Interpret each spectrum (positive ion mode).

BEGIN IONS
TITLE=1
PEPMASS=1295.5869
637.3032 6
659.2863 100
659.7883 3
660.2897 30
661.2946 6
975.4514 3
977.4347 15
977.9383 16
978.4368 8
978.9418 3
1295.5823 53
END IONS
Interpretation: No confident match or formula. tR 957 s.

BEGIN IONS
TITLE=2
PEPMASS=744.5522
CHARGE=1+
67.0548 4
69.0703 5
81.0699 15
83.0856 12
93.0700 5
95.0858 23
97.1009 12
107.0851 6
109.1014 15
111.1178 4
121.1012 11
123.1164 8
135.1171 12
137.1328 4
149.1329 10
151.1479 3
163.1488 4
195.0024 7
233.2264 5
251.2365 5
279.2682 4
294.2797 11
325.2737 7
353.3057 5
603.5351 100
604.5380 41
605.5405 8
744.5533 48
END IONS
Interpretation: Lipid: PE 36:2 (C41H78NO8P, [M+H]+). tR 961 s.
Peaks: 69.0703 C5H9+; 81.0699 C6H9+; 83.0856 C6H11+; 93.0700 C7H9+; 95.0858 C7H11+; 97.1009 C7H13+; 107.0851 C8H11+; 109.1014 C8H13+; 111.1178 C8H15+; 121.1012 C9H13+; 123.1164 C9H15+; 135.1171 C10H15+; 137.1328 C10H17+; 149.1329 C11H17+; 163.1488 C12H19+; 233.2264 C17H29+; 251.2365 C17H31O+; 279.2682 C19H35O+; 294.2797 C19H36NO+; 325.2737 C20H37O3+; 353.3057 C22H41O3+; 603.5351 C39H71O4+; 744.5533 C41H79NO8P+ precursor

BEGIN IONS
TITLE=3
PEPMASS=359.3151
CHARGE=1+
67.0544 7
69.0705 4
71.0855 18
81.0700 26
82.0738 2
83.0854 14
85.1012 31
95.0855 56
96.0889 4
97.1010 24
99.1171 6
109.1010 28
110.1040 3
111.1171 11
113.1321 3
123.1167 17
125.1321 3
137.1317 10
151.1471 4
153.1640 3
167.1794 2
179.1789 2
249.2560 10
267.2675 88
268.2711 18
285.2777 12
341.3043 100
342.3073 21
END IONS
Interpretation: Level 3: C21H42O4 | [M+H]+ | MG 18:0 or isomer. (monoacylglycerol). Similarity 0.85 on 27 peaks. tR 985 s.
Peaks: 67.0544 C5H7+; 69.0705 C5H9+; 71.0855 C5H11+; 81.0700 C6H9+; 83.0854 C6H11+; 85.1012 C6H13+; 95.0855 C7H11+; 97.1010 C7H13+; 99.1171 C7H15+; 109.1010 C8H13+; 111.1171 C8H15+; 123.1167 C9H15+; 125.1321 C9H17+; 137.1317 C10H17+; 151.1471 C11H19+; 179.1789 C13H23+; 249.2560 C18H33+; 267.2675 C18H35O+ (C3H8O3 lost); 285.2777 C18H37O2+ (C3H6O2 lost); 341.3043 C21H41O3+ (H2O lost)

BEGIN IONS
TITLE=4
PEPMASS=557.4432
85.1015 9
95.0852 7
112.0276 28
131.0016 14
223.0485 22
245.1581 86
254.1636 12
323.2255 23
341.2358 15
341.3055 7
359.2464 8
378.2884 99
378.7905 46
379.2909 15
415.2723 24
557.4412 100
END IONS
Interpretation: Unassigned. tR 987 s.

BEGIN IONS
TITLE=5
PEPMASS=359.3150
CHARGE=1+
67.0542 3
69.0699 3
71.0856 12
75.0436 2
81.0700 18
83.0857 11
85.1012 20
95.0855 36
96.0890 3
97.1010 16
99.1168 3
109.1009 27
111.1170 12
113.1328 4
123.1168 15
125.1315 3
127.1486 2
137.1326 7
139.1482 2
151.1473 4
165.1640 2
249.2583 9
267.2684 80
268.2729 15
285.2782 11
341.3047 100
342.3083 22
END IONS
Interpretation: Level 3: C21H42O4 | [M+H]+ | MG 18:0 or isomer. Class: monoacylglycerol. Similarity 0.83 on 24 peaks. tR 988 s.
Peaks: 67.0542 C5H7+; 69.0699 C5H9+; 71.0856 C5H11+; 75.0436 C3H7O2+; 81.0700 C6H9+; 83.0857 C6H11+; 85.1012 C6H13+; 95.0855 C7H11+; 97.1010 C7H13+; 99.1168 C7H15+; 109.1009 C8H13+; 111.1170 C8H15+; 123.1168 C9H15+; 125.1315 C9H17+; 137.1326 C10H17+; 151.1473 C11H19+; 165.1640 C12H21+; 249.2583 C18H33+; 267.2684 C18H35O+ (C3H8O3 lost); 285.2782 C18H37O2+ (C3H6O2 lost); 341.3047 C21H41O3+ (H2O lost)

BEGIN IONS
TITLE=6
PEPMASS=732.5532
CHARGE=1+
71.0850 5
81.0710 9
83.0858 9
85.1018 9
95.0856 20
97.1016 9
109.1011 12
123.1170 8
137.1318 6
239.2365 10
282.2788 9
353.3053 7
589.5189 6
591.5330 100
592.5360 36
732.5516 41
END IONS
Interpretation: phosphatidylethanolamine; PE 35:1; C40H78NO8P; [M+H]+. tR 1071 s.
Peaks: 71.0850 C5H11+; 81.0710 C6H9+; 83.0858 C6H11+; 85.1018 C6H13+; 95.0856 C7H11+; 97.1016 C7H13+; 109.1011 C8H13+; 123.1170 C9H15+; 137.1318 C10H17+; 239.2365 C16H31O+; 282.2788 C18H36NO+; 353.3053 C22H41O3+; 589.5189 C38H69O4+; 591.5330 C38H71O4+; 732.5516 C40H79NO8P+ precursor

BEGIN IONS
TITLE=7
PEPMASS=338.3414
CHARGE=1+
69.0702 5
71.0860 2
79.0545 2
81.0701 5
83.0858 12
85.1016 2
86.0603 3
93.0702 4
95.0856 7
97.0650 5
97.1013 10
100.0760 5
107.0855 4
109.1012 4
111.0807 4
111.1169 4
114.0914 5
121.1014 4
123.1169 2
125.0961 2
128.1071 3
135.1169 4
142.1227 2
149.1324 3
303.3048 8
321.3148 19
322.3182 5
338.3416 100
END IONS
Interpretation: C22H43NO, seen as [M+H]+: FA 22:1 amide. Class: fatty acid amide. tR 1078 s.
Peaks: 81.0701 C6H9+; 83.0858 C6H11+; 85.1016 C6H13+; 86.0603 C4H8NO+; 93.0702 C7H9+; 95.0856 C7H11+; 97.0650 C6H9O+; 97.1013 C7H13+; 100.0760 C5H10NO+; 107.0855 C8H11+; 109.1012 C8H13+; 111.0807 C7H11O+; 111.1169 C8H15+; 114.0914 C6H12NO+; 121.1014 C9H13+; 123.1169 C9H15+; 125.0961 C8H13O+; 128.1071 C7H14NO+; 135.1169 C10H15+; 142.1227 C8H16NO+; 149.1324 C11H17+; 303.3048 C22H39+ (H2O + NH3 lost); 321.3148 C22H41O+ (NH3 lost); 338.3416 C22H44NO+ precursor

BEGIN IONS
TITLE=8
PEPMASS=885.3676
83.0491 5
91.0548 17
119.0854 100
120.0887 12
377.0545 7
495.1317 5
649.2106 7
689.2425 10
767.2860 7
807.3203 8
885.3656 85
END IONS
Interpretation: Unassigned. tR 1086 s.

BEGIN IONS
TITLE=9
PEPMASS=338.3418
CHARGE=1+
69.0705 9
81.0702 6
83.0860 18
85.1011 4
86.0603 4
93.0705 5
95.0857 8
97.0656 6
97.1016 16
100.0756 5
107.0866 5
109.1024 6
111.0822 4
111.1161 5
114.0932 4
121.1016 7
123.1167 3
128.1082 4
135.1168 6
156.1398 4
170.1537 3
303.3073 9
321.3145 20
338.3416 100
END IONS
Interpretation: Level 3: C22H43NO | [M+H]+ | FA 22:1 amide or isomer. Class: fatty acid amide. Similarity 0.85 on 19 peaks. tR 1091 s.
Peaks: 69.0705 C5H9+; 81.0702 C6H9+; 83.0860 C6H11+; 85.1011 C6H13+; 86.0603 C4H8NO+; 93.0705 C7H9+; 95.0857 C7H11+; 97.0656 C6H9O+; 97.1016 C7H13+; 100.0756 C5H10NO+; 107.0866 C8H11+; 109.1024 C8H13+; 111.1161 C8H15+; 121.1016 C9H13+; 123.1167 C9H15+; 128.1082 C7H14NO+; 135.1168 C10H15+; 156.1398 C9H18NO+; 170.1537 C10H20NO+; 303.3073 C22H39+ (H2O + NH3 lost); 321.3145 C22H41O+ (NH3 lost); 338.3416 C22H44NO+ precursor

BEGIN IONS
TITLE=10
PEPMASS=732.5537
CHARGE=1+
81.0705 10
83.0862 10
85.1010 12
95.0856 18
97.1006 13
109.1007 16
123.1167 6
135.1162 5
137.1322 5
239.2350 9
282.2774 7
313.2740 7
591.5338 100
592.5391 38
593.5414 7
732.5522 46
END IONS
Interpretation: Level 3: PE 35:1 | C40H78NO8P | [M+H]+. Only the total of carbons and double bonds is known. tR 1100 s.
Peaks: 81.0705 C6H9+; 83.0862 C6H11+; 85.1010 C6H13+; 95.0856 C7H11+; 97.1006 C7H13+; 109.1007 C8H13+; 123.1167 C9H15+; 135.1162 C10H15+; 137.1322 C10H17+; 239.2350 C16H31O+; 282.2774 C18H36NO+; 313.2740 C19H37O3+; 591.5338 C38H71O4+; 732.5522 C40H79NO8P+ precursor

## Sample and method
Species: Burkholderia cenocepacia
Acquired on: impact II
Time: 24 h
Strain: J2315
Extract: C18 solid-phase extraction
Medium: LB
Dose: 30 uM
Project: Burkholderia trimethoprim SCFM2vsLB
MassIVE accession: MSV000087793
